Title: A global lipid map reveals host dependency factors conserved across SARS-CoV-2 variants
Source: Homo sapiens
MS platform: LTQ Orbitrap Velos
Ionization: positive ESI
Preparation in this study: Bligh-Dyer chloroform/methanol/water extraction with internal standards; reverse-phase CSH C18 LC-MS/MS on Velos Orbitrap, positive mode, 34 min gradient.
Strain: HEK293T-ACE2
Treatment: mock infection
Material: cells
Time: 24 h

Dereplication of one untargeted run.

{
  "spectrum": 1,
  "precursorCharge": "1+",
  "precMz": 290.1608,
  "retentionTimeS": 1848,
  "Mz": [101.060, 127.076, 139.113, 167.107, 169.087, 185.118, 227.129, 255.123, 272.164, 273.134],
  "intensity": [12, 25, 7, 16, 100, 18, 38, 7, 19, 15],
  "ann": ["C5H9O2+", "C7H11O2+", "C9H15O+", "C10H15O2+", "C9H13O3+", "C10H17O3+", "C12H19O4+", "C13H19O5+", "", "C13H21O6+"]
}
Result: Ion formula C13H24NO6+; adduct and structure open.

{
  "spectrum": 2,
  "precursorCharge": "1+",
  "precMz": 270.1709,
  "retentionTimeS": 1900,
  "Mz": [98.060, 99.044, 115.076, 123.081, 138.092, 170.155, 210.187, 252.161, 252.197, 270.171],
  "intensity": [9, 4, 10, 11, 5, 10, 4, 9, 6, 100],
  "ann": ["C5H8NO+", "C5H7O2+", "C6H11O2+", "C8H11O+", "C8H12NO+", "C10H20NO+", "", "C14H22NO3+", "", "C14H24NO4+ precursor"]
}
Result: Ion formula C14H24NO4+; adduct and structure open.

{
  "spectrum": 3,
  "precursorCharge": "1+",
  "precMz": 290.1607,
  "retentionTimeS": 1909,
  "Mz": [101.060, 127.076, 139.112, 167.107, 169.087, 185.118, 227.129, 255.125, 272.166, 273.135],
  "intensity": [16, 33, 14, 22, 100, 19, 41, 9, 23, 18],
  "ann": ["C5H9O2+", "C7H11O2+", "C9H15O+", "C10H15O2+", "C9H13O3+", "C10H17O3+", "C12H19O4+", "C13H19O5+", "", "C13H21O6+"]
}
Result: Ion formula C13H24NO6+; adduct and structure open.

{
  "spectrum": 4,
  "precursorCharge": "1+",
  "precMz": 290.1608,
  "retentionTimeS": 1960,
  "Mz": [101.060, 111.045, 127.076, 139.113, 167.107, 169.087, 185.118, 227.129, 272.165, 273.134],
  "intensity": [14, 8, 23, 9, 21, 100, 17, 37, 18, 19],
  "ann": ["C5H9O2+", "C6H7O2+", "C7H11O2+", "C9H15O+", "C10H15O2+", "C9H13O3+", "C10H17O3+", "C12H19O4+", "", "C13H21O6+"]
}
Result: Ion formula C13H24NO6+; adduct and structure open.

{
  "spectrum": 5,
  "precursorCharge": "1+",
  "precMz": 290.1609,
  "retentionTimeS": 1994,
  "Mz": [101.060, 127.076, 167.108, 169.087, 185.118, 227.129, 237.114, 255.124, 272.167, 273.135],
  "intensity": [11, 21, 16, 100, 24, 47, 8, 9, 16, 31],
  "ann": ["C5H9O2+", "C7H11O2+", "C10H15O2+", "C9H13O3+", "C10H17O3+", "C12H19O4+", "C13H17O4+", "C13H19O5+", "", "C13H21O6+"]
}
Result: Ion formula C13H24NO6+; adduct and structure open.
